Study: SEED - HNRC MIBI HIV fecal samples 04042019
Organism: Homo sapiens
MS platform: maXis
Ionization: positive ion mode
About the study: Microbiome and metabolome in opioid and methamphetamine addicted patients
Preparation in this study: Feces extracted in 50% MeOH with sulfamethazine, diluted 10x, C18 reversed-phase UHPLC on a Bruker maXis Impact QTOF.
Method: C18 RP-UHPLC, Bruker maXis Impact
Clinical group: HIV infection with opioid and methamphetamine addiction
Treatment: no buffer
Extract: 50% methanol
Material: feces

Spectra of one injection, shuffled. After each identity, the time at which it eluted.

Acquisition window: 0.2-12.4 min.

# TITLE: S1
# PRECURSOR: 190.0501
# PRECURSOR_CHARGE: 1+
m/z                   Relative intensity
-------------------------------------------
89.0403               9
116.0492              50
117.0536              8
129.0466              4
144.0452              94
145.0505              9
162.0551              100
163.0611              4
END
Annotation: C10H7NO3, seen as [M+H]+. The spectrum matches Kynurenic acid, O=C(O)c1cc(O)c2ccccc2n1 (MSI level 2). (Quinolines and derivatives). Retention time: 1.3 min.
Peaks: 162.0551 = C9H8NO2+ (CO lost); 144.0452 = C9H6NO+ (CH2O2 lost); 116.0492 = C8H6N+ (C2H2O3 lost)

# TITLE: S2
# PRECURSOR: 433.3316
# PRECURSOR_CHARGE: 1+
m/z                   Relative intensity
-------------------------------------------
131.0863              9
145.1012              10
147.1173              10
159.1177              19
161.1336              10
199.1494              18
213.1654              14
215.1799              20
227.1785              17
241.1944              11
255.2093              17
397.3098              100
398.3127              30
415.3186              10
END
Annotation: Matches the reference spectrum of trihydroxycholestanoic acid. Formula C27H46O5, ion [M+H-H2O]+, structure C(CCC(C)C1CCC2C3C(O)CC4CC(O)CCC4(C)C3CC(O)C12C)C(C)C(=O)O. Belongs to Lipids and lipid-like molecules > Steroids and steroid derivatives. Retention time: 6.5 min.
Peaks: 397.3098 = C27H41O2+ (2 H2O lost); 215.1799 = C16H23+; 199.1494 = C15H19+; 161.1336 = C12H17+; 159.1177 = C12H15+; 147.1173 = C11H15+; 145.1012 = C11H13+; 131.0863 = C10H11+

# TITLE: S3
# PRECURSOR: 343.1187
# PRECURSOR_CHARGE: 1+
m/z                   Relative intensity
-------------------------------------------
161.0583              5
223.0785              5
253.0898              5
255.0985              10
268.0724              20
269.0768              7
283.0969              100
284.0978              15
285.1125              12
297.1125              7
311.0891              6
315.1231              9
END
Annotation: The ion is C19H19O6+. Retention time: 4.9 min.
Peaks: 315.1231 = C18H19O5+ (CO lost); 297.1125 = C18H17O4+ (CH2O2 lost); 285.1125 = C17H17O4+ (C2H2O2 lost); 283.0969 = C17H15O4+ (C2H4O2 lost); 268.0724 = C16H12O4+•

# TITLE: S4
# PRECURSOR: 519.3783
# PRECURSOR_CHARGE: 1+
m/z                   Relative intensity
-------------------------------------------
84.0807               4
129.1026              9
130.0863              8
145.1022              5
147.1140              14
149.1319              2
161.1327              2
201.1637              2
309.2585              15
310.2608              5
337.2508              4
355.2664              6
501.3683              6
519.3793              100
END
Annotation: C30H51N2O5+; most likely C30H50N2O5 as [M+H]+. No structure assigned. Likely class: Steroids and steroid derivatives. Retention time: 4.4 min.
Peaks: 519.3793 = C30H51N2O5+ precursor; 501.3683 = C30H49N2O4+ (H2O lost); 309.2585 = C23H33+; 201.1637 = C15H21+; 161.1327 = C12H17+; 149.1319 = C11H17+; 147.1140 = C6H15N2O2+; 145.1022 = C11H13+; 130.0863 = C6H12NO2+; 129.1026 = C6H13N2O+; 84.0807 = C5H10N+
Possible structures for C30H50N2O5 [M+H]+ (probability): CC(CCC(=O)NC(CCCCN)C(=O)O)C1CCC2C3CCC4CC(O)CCC4(C)C3CC(=O)C12C (in silico): 0.08; CC(CCC(=O)NC(CCCCN)C(=O)O)C12CCC3C4C(O)CC5CC(O)CCC5(C)C4CCC31C2: 0.07; CC(=CCC(=O)NC(CCCCN)C(=O)O)C1CCC2C3C(O)CC4CC(O)CCC4(C)C3CCC12C (in silico): 0.03; something else: 0.82

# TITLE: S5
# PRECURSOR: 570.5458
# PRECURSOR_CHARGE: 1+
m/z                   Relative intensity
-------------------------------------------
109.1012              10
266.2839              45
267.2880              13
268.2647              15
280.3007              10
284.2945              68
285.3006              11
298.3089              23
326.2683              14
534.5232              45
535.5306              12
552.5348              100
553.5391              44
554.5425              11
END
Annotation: C35H72NO4+; most likely C35H71NO4 as [M+H]+. No structure assigned. Retention time: 10.4 min.
Peaks: 552.5348 = C35H70NO3+ (H2O lost); 534.5232 = C35H68NO2+ (2 H2O lost); 284.2945 = C18H38NO+; 280.3007 = C19H38N+; 268.2647 = C17H34NO+; 266.2839 = C18H36N+; 109.1012 = C8H13+

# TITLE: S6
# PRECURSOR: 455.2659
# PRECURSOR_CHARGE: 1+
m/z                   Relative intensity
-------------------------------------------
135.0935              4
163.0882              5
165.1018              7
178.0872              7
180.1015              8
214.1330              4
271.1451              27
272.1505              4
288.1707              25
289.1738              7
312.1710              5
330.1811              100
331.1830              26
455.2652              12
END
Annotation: The ion is C25H35N4O4+. Retention time: 3.9 min.
Peaks: 455.2652 = C25H35N4O4+ precursor; 330.1811 = C18H24N3O3+; 312.1710 = C18H22N3O2+; 288.1707 = C16H22N3O2+; 271.1451 = C16H19N2O2+; 180.1015 = C10H14NO2+; 178.0872 = C10H12NO2+; 165.1018 = C9H13N2O+

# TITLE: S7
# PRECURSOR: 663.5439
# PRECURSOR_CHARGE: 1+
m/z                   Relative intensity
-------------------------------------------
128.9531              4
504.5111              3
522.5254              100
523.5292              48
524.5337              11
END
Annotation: Lipid PE-Cer 34:0;O2 (C36H75N2O6P, [M+H]+); chains and positions are not fixed. Retention time: 8.4 min.
Peaks: 522.5254 = C34H68NO2+

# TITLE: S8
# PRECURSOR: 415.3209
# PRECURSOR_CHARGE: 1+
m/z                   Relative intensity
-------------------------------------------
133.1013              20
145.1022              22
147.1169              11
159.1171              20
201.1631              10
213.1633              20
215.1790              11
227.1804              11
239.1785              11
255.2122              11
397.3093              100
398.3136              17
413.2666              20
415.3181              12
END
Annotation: The ion is C27H43O3+. Retention time: 6.0 min.
Peaks: 397.3093 = C27H41O2+ (H2O lost); 255.2122 = C19H27+; 227.1804 = C17H23+; 215.1790 = C16H23+; 213.1633 = C16H21+; 159.1171 = C12H15+; 147.1169 = C11H15+; 145.1022 = C11H13+; 133.1013 = C10H13+
